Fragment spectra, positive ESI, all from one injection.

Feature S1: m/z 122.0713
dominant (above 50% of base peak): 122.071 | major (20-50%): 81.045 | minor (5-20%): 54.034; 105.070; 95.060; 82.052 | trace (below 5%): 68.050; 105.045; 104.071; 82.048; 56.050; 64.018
Ion formula C6H8N3+; adduct and structure open. RT = 9.6 min.
Peaks:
- 122.071 = C6H8N3+ (precursor)
- 105.045 = C6H5N2+ (loss of NH3)
- 95.060 = C5H7N2+ (loss of HCN)
- 81.045 = C4H5N2+ (loss of C2H3N)
- 68.050 = C4H6N+ (loss of C2H2N2)
- 54.034 = C3H4N+ (loss of C3H4N2)

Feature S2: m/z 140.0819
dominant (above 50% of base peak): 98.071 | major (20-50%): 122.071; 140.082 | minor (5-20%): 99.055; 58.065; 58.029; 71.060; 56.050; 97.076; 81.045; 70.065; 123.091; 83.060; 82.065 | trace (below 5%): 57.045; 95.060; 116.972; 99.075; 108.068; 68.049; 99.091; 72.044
Likely formula C6H9N3O ([M+H]+, ion C6H10N3O+). RT = 9.6 min.
Peaks:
- 140.082 = C6H10N3O+ (precursor)
- 122.071 = C6H8N3+ (loss of H2O)
- 99.055 = C4H7N2O+ (loss of C2H3N)
- 98.071 = C4H8N3+ (loss of C2H2O)
- 97.076 = C5H9N2+ (loss of HNCO)
- 95.060 = C5H7N2+ (loss of CH3NO)
- 83.060 = C4H7N2+ (loss of C2H3NO)
- 82.065 = C5H8N+ (loss of CH2N2O)
- 81.045 = C4H5N2+ (loss of C2H5NO)
- 71.060 = C3H7N2+ (loss of C3H3NO)
- 70.065 = C4H8N+ (loss of C2H2N2O)
- 58.065 = C3H8N+ (loss of C3H2N2O)
- 58.029 = C2H4NO+ (loss of C4H6N2)
- 57.045 = C2H5N2+ (loss of C4H5NO)
- 56.050 = C3H6N+ (loss of C3H4N2O)

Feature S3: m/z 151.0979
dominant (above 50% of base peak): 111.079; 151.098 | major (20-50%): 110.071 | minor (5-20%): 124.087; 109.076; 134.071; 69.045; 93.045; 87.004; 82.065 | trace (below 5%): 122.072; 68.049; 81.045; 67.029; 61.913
Ion formula C7H11N4+; adduct and structure open. RT = 9.6 min.
Peaks:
- 151.098 = C7H11N4+ (precursor)
- 134.071 = C7H8N3+ (loss of NH3)
- 124.087 = C6H10N3+ (loss of HCN)
- 122.072 = C6H8N3+ (loss of CH3N)
- 110.071 = C5H8N3+ (loss of C2H3N)
- 109.076 = C6H9N2+ (loss of CH2N2)
- 93.045 = C5H5N2+ (loss of C2H6N2)
- 82.065 = C5H8N+ (loss of C2H3N3)
- 81.045 = C4H5N2+ (loss of C3H6N2)
- 69.045 = C3H5N2+ (loss of C4H6N2)
- 68.049 = C4H6N+ (loss of C3H5N3)

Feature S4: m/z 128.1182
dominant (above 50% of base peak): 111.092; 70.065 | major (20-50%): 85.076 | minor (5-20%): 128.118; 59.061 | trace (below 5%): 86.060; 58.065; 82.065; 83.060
Ion formula C6H14N3+; adduct and structure open. RT = 9.6 min.
Peaks:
- 128.118 = C6H14N3+ (precursor)
- 111.092 = C6H11N2+ (loss of NH3)
- 85.076 = C4H9N2+ (loss of C2H5N)
- 70.065 = C4H8N+ (loss of C2H6N2)
- 59.061 = C2H7N2+ (loss of C4H7N)
Possible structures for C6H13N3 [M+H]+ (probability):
- 2-(2-methyl-4,5-dihydroimidazol-1-yl)ethanamine, CC1=NCCN1CCN (10%)
- something else (90%)

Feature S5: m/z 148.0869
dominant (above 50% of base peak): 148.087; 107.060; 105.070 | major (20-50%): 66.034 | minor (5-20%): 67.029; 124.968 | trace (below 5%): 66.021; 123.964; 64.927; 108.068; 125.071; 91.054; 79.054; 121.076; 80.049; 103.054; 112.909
Ion formula C8H10N3+; adduct and structure open. RT = 9.6 min.
Peaks:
- 148.087 = C8H10N3+ (precursor)
- 107.060 = C6H7N2+ (loss of C2H3N)
- 91.054 = C7H7+ (loss of CH3N3)
- 79.054 = C6H7+ (loss of C2H3N3)
- 67.029 = C3H3N2+ (loss of C5H7N)
- 66.034 = C4H4N+ (loss of C4H6N2)

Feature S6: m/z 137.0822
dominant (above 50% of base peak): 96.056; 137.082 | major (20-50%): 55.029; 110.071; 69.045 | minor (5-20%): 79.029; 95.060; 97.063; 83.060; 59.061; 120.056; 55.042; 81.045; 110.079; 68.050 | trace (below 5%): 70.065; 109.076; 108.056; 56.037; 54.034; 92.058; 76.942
Ion formula C6H9N4+; adduct and structure open. RT = 9.6 min.
Peaks:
- 137.082 = C6H9N4+ (precursor)
- 120.056 = C6H6N3+ (loss of NH3)
- 110.071 = C5H8N3+ (loss of HCN)
- 96.056 = C4H6N3+ (loss of C2H3N)
- 95.060 = C5H7N2+ (loss of CH2N2)
- 83.060 = C4H7N2+ (loss of C2H2N2)
- 81.045 = C4H5N2+ (loss of C2H4N2)
- 79.029 = C4H3N2+ (loss of C2H6N2)
- 70.065 = C4H8N+ (loss of C2HN3)
- 69.045 = C3H5N2+ (loss of C3H4N2)
- 68.050 = C4H6N+ (loss of C2H3N3)
- 59.061 = C2H7N2+ (loss of C4H2N2)
- 55.029 = C2H3N2+ (loss of C4H6N2)

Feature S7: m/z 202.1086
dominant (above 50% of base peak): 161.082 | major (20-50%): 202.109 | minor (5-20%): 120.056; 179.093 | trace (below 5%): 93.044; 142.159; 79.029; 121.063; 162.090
Ion formula C10H12N5+; adduct and structure open. RT = 9.6 min.
Peaks:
- 202.109 = C10H12N5+ (precursor)
- 161.082 = C8H9N4+ (loss of C2H3N)
- 120.056 = C6H6N3+ (loss of C4H6N2)
- 93.044 = C5H5N2+ (loss of C5H7N3)

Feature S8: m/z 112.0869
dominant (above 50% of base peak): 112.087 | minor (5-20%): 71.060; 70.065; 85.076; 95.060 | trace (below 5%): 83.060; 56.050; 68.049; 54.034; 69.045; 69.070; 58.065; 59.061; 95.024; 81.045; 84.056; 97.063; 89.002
Ion formula C5H10N3+; adduct and structure open. RT = 9.6 min.
Peaks:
- 112.087 = C5H10N3+ (precursor)
- 95.060 = C5H7N2+ (loss of NH3)
- 85.076 = C4H9N2+ (loss of HCN)
- 84.056 = C3H6N3+ (loss of C2H4)
- 83.060 = C4H7N2+ (loss of CH3N)
- 81.045 = C4H5N2+ (loss of CH5N)
- 71.060 = C3H7N2+ (loss of C2H3N)
- 70.065 = C4H8N+ (loss of CH2N2)
- 69.045 = C3H5N2+ (loss of C2H5N)
- 68.049 = C4H6N+ (loss of CH4N2)
- 59.061 = C2H7N2+ (loss of C3H3N)
- 58.065 = C3H8N+ (loss of C2H2N2)
- 56.050 = C3H6N+ (loss of C2H4N2)
- 54.034 = C3H4N+ (loss of C2H6N2)

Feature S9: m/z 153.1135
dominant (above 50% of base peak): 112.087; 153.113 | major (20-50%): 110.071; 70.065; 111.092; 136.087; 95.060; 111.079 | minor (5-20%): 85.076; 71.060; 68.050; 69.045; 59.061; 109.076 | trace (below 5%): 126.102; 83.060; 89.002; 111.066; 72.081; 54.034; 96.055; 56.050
Ion formula C7H13N4+; adduct and structure open. RT = 9.6 min.
Peaks:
- 153.113 = C7H13N4+ (precursor)
- 136.087 = C7H10N3+ (loss of NH3)
- 112.087 = C5H10N3+ (loss of C2H3N)
- 111.092 = C6H11N2+ (loss of CH2N2)
- 110.071 = C5H8N3+ (loss of C2H5N)
- 109.076 = C6H9N2+ (loss of CH4N2)
- 95.060 = C5H7N2+ (loss of C2H6N2)
- 85.076 = C4H9N2+ (loss of C3H4N2)
- 71.060 = C3H7N2+ (loss of C4H6N2)
- 70.065 = C4H8N+ (loss of C3H5N3)
- 69.045 = C3H5N2+ (loss of C4H8N2)
- 68.050 = C4H6N+ (loss of C3H7N3)
- 59.061 = C2H7N2+ (loss of C5H6N2)

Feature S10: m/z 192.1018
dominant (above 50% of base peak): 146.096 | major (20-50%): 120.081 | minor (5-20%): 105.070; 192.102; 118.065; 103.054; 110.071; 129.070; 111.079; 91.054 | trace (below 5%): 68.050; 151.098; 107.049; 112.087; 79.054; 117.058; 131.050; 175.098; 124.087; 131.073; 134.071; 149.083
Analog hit: 2-Hydroxy-N-phenylpropanamide | CC(O)C(=O)Nc1ccccc1 | [M+H]+ | delta +26.0157 | +C2H2. (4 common, 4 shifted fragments) Ion C11H14NO2+, neutral C11H13NO2. The formula is firmer than the structure. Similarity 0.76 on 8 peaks. RT = 9.6 min.
Peaks:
- 192.102 = C11H14NO2+ (precursor)
- 146.096 = C10H12N+ (loss of CH2O2)
- 129.070 = C10H9+ (loss of CH5NO2)
- 120.081 = C8H10N+ (loss of C3H4O2)
- 118.065 = C8H8N+ (loss of C3H6O2)
- 105.070 = C8H9+ (loss of C3H5NO2)
- 103.054 = C8H7+ (loss of C3H7NO2)
- 91.054 = C7H7+ (loss of C4H7NO2)
- 79.054 = C6H7+ (loss of C5H7NO2)

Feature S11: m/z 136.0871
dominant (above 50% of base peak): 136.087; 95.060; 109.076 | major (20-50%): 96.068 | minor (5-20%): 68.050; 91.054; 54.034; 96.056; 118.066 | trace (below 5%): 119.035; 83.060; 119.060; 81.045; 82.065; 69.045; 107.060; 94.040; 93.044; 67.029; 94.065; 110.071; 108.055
Ion formula C7H10N3+; adduct and structure open. RT = 9.7 min.
Peaks:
- 136.087 = C7H10N3+ (precursor)
- 119.060 = C7H7N2+ (loss of NH3)
- 109.076 = C6H9N2+ (loss of HCN)
- 107.060 = C6H7N2+ (loss of CH3N)
- 96.056 = C4H6N3+ (loss of C3H4)
- 95.060 = C5H7N2+ (loss of C2H3N)
- 83.060 = C4H7N2+ (loss of C3H3N)
- 82.065 = C5H8N+ (loss of C2H2N2)
- 81.045 = C4H5N2+ (loss of C3H5N)
- 69.045 = C3H5N2+ (loss of C4H5N)
- 68.050 = C4H6N+ (loss of C3H4N2)
- 54.034 = C3H4N+ (loss of C4H6N2)

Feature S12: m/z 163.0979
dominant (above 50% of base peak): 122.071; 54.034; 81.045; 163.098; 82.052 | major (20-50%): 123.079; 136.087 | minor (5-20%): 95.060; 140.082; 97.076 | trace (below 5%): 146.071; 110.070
Ion formula C8H11N4+; adduct and structure open. RT = 9.7 min.
Peaks:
- 163.098 = C8H11N4+ (precursor)
- 136.087 = C7H10N3+ (loss of HCN)
- 123.079 = C6H9N3+•
- 122.071 = C6H8N3+ (loss of C2H3N)
- 97.076 = C5H9N2+ (loss of C3H2N2)
- 95.060 = C5H7N2+ (loss of C3H4N2)
- 81.045 = C4H5N2+ (loss of C4H6N2)
- 54.034 = C3H4N+ (loss of C5H7N3)

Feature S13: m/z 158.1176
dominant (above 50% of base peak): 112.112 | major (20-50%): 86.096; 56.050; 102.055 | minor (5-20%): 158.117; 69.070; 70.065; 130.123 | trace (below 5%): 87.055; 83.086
Likely formula C8H15NO2 ([M+H]+, ion C8H16NO2+). Likely class: Carboxylic acids and derivatives. RT = 9.7 min.
Peaks:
- 158.117 = C8H16NO2+ (precursor)
- 130.123 = C7H16NO+ (loss of CO)
- 112.112 = C7H14N+ (loss of CH2O2)
- 102.055 = C4H8NO2+ (loss of C4H8)
- 86.096 = C5H12N+ (loss of C3H4O2)
- 70.065 = C4H8N+ (loss of C4H8O2)
- 69.070 = C5H9+ (loss of C3H7NO2)
- 56.050 = C3H6N+ (loss of C5H10O2)
Possible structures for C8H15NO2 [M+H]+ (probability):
- 2-(ethenylamino)-4-methylpentanoic acid, C=CNC(CC(C)C)C(=O)O (13%)
- 2-methyl-4-(2-methylpropyl)-1,3-oxazolidin-5-one, CC(C)CC1NC(C)OC1=O (4%)
- something else (83%)

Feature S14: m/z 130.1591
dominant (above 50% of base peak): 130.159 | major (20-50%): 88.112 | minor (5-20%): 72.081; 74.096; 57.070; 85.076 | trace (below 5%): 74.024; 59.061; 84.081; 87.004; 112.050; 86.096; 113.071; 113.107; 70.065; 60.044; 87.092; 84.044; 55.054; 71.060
Ion formula C8H20N+; adduct and structure open. Likely class: Organonitrogen compounds. RT = 9.7 min.
Peaks:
- 130.159 = C8H20N+ (precursor)
- 88.112 = C5H14N+ (loss of C3H6)
- 86.096 = C5H12N+ (loss of C3H8)
- 74.096 = C4H12N+ (loss of C4H8)
- 72.081 = C4H10N+ (loss of C4H10)
- 57.070 = C4H9+ (loss of C4H11N)

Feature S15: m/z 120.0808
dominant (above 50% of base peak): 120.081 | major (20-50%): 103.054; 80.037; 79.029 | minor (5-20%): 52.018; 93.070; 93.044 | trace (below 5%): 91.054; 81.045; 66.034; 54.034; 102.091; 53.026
Ion formula C8H10N+; adduct and structure open. RT = 9.7 min.
Peaks:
- 120.081 = C8H10N+ (precursor)
- 103.054 = C8H7+ (loss of NH3)
- 93.070 = C7H9+ (loss of HCN)
- 91.054 = C7H7+ (loss of CH3N)
- 66.034 = C4H4N+ (loss of C4H6)
- 54.034 = C3H4N+ (loss of C5H6)
- 52.018 = C3H2N+ (loss of C5H8)

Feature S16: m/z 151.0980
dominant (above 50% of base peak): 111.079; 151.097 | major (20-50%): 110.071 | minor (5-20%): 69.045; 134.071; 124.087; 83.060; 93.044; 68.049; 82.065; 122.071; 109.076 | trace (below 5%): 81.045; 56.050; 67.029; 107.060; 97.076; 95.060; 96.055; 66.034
Ion formula C7H11N4+; adduct and structure open. RT = 9.7 min.
Peaks:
- 151.097 = C7H11N4+ (precursor)
- 134.071 = C7H8N3+ (loss of NH3)
- 124.087 = C6H10N3+ (loss of HCN)
- 122.071 = C6H8N3+ (loss of CH3N)
- 110.071 = C5H8N3+ (loss of C2H3N)
- 109.076 = C6H9N2+ (loss of CH2N2)
- 93.044 = C5H5N2+ (loss of C2H6N2)
- 83.060 = C4H7N2+ (loss of C3H4N2)
- 82.065 = C5H8N+ (loss of C2H3N3)
- 81.045 = C4H5N2+ (loss of C3H6N2)
- 69.045 = C3H5N2+ (loss of C4H6N2)
- 68.049 = C4H6N+ (loss of C3H5N3)
- 67.029 = C3H3N2+ (loss of C4H8N2)
- 56.050 = C3H6N+ (loss of C4H5N3)

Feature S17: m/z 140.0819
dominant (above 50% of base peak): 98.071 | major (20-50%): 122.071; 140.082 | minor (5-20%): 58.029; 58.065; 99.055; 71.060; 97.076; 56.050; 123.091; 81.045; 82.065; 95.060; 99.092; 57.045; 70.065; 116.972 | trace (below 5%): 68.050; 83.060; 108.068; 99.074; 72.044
Likely formula C6H9N3O ([M+H]+, ion C6H10N3O+). Likely class: Organonitrogen compounds. RT = 9.7 min.
Peaks:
- 140.082 = C6H10N3O+ (precursor)
- 122.071 = C6H8N3+ (loss of H2O)
- 99.055 = C4H7N2O+ (loss of C2H3N)
- 98.071 = C4H8N3+ (loss of C2H2O)
- 97.076 = C5H9N2+ (loss of HNCO)
- 95.060 = C5H7N2+ (loss of CH3NO)
- 83.060 = C4H7N2+ (loss of C2H3NO)
- 82.065 = C5H8N+ (loss of CH2N2O)
- 81.045 = C4H5N2+ (loss of C2H5NO)
- 71.060 = C3H7N2+ (loss of C3H3NO)
- 70.065 = C4H8N+ (loss of C2H2N2O)
- 68.050 = C4H6N+ (loss of C2H4N2O)
- 58.065 = C3H8N+ (loss of C3H2N2O)
- 58.029 = C2H4NO+ (loss of C4H6N2)
- 57.045 = C2H5N2+ (loss of C4H5NO)
- 56.050 = C3H6N+ (loss of C3H4N2O)

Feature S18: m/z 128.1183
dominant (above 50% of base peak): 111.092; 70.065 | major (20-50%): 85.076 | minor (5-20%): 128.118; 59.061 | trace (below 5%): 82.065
Ion formula C6H14N3+; adduct and structure open. RT = 9.7 min.
Peaks:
- 128.118 = C6H14N3+ (precursor)
- 111.092 = C6H11N2+ (loss of NH3)
- 85.076 = C4H9N2+ (loss of C2H5N)
- 70.065 = C4H8N+ (loss of C2H6N2)
- 59.061 = C2H7N2+ (loss of C4H7N)
Possible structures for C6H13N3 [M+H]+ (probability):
- 2-(2-methyl-4,5-dihydroimidazol-1-yl)ethanamine, CC1=NCCN1CCN (10%)
- something else (90%)

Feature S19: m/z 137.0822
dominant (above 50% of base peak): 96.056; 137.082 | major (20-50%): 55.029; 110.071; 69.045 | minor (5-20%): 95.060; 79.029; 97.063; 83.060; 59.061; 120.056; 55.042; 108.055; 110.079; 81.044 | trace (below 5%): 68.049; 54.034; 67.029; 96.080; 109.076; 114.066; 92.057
Ion formula C6H9N4+; adduct and structure open. RT = 9.7 min.
Peaks:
- 137.082 = C6H9N4+ (precursor)
- 120.056 = C6H6N3+ (loss of NH3)
- 110.071 = C5H8N3+ (loss of HCN)
- 108.055 = C5H6N3+ (loss of CH3N)
- 96.056 = C4H6N3+ (loss of C2H3N)
- 95.060 = C5H7N2+ (loss of CH2N2)
- 83.060 = C4H7N2+ (loss of C2H2N2)
- 81.044 = C4H5N2+ (loss of C2H4N2)
- 79.029 = C4H3N2+ (loss of C2H6N2)
- 69.045 = C3H5N2+ (loss of C3H4N2)
- 68.049 = C4H6N+ (loss of C2H3N3)
- 67.029 = C3H3N2+ (loss of C3H6N2)
- 59.061 = C2H7N2+ (loss of C4H2N2)
- 55.029 = C2H3N2+ (loss of C4H6N2)
- 54.034 = C3H4N+ (loss of C3H5N3)

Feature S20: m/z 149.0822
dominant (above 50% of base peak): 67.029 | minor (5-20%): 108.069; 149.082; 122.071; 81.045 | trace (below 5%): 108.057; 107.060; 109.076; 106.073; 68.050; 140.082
Ion formula C7H9N4+; adduct and structure open. RT = 9.7 min.
Peaks:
- 149.082 = C7H9N4+ (precursor)
- 122.071 = C6H8N3+ (loss of HCN)
- 108.069 = C6H8N2+•
- 107.060 = C6H7N2+ (loss of CH2N2)
- 81.045 = C4H5N2+ (loss of C3H4N2)
- 67.029 = C3H3N2+ (loss of C4H6N2)

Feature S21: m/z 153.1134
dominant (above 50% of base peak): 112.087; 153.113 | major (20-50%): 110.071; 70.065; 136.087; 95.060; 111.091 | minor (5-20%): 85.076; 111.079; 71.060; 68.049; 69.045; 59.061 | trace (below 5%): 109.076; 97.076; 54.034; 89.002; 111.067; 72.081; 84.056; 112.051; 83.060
Ion formula C7H13N4+; adduct and structure open. RT = 9.7 min.
Peaks:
- 153.113 = C7H13N4+ (precursor)
- 136.087 = C7H10N3+ (loss of NH3)
- 112.087 = C5H10N3+ (loss of C2H3N)
- 111.091 = C6H11N2+ (loss of CH2N2)
- 110.071 = C5H8N3+ (loss of C2H5N)
- 109.076 = C6H9N2+ (loss of CH4N2)
- 97.076 = C5H9N2+ (loss of C2H4N2)
- 95.060 = C5H7N2+ (loss of C2H6N2)
- 85.076 = C4H9N2+ (loss of C3H4N2)
- 71.060 = C3H7N2+ (loss of C4H6N2)
- 70.065 = C4H8N+ (loss of C3H5N3)
- 69.045 = C3H5N2+ (loss of C4H8N2)
- 68.049 = C4H6N+ (loss of C3H7N3)
- 59.061 = C2H7N2+ (loss of C5H6N2)

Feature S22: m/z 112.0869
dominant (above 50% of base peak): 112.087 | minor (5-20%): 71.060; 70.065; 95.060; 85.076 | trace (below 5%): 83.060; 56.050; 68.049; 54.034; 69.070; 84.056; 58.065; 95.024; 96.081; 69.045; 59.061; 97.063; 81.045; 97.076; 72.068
Ion formula C5H10N3+; adduct and structure open. RT = 9.7 min.
Peaks:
- 112.087 = C5H10N3+ (precursor)
- 95.060 = C5H7N2+ (loss of NH3)
- 85.076 = C4H9N2+ (loss of HCN)
- 84.056 = C3H6N3+ (loss of C2H4)
- 83.060 = C4H7N2+ (loss of CH3N)
- 81.045 = C4H5N2+ (loss of CH5N)
- 71.060 = C3H7N2+ (loss of C2H3N)
- 70.065 = C4H8N+ (loss of CH2N2)
- 69.045 = C3H5N2+ (loss of C2H5N)
- 68.049 = C4H6N+ (loss of CH4N2)
- 59.061 = C2H7N2+ (loss of C3H3N)
- 58.065 = C3H8N+ (loss of C2H2N2)
- 56.050 = C3H6N+ (loss of C2H4N2)
- 54.034 = C3H4N+ (loss of C2H6N2)

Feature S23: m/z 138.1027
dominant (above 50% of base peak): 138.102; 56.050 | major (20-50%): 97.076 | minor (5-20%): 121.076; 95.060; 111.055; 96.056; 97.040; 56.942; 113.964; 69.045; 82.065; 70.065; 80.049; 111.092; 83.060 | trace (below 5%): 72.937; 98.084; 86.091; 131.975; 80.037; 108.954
Ion formula C7H12N3+; adduct and structure open. RT = 9.7 min.
Peaks:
- 138.102 = C7H12N3+ (precursor)
- 121.076 = C7H9N2+ (loss of NH3)
- 111.092 = C6H11N2+ (loss of HCN)
- 97.076 = C5H9N2+ (loss of C2H3N)
- 96.056 = C4H6N3+ (loss of C3H6)
- 95.060 = C5H7N2+ (loss of C2H5N)
- 83.060 = C4H7N2+ (loss of C3H5N)
- 82.065 = C5H8N+ (loss of C2H4N2)
- 80.049 = C5H6N+ (loss of C2H6N2)
- 70.065 = C4H8N+ (loss of C3H4N2)
- 69.045 = C3H5N2+ (loss of C4H7N)
- 56.050 = C3H6N+ (loss of C4H6N2)

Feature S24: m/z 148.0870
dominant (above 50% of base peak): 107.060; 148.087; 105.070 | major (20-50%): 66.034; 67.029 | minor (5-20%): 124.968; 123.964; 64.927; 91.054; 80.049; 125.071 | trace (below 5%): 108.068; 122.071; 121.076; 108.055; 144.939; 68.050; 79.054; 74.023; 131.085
Ion formula C8H10N3+; adduct and structure open. RT = 9.7 min.
Peaks:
- 148.087 = C8H10N3+ (precursor)
- 107.060 = C6H7N2+ (loss of C2H3N)
- 91.054 = C7H7+ (loss of CH3N3)
- 80.049 = C5H6N+ (loss of C3H4N2)
- 67.029 = C3H3N2+ (loss of C5H7N)
- 66.034 = C4H4N+ (loss of C4H6N2)

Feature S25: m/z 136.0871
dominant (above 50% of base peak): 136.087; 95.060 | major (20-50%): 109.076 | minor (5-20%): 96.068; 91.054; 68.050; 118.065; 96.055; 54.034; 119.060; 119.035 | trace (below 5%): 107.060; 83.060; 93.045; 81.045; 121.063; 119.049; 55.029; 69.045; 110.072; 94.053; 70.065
Ion formula C7H10N3+; adduct and structure open. RT = 9.7 min.
Peaks:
- 136.087 = C7H10N3+ (precursor)
- 119.060 = C7H7N2+ (loss of NH3)
- 109.076 = C6H9N2+ (loss of HCN)
- 107.060 = C6H7N2+ (loss of CH3N)
- 96.055 = C4H6N3+ (loss of C3H4)
- 95.060 = C5H7N2+ (loss of C2H3N)
- 93.045 = C5H5N2+ (loss of C2H5N)
- 83.060 = C4H7N2+ (loss of C3H3N)
- 81.045 = C4H5N2+ (loss of C3H5N)
- 68.050 = C4H6N+ (loss of C3H4N2)
- 54.034 = C3H4N+ (loss of C4H6N2)

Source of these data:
Source: Mus musculus
Mass spectrometer: Q Exactive
Study: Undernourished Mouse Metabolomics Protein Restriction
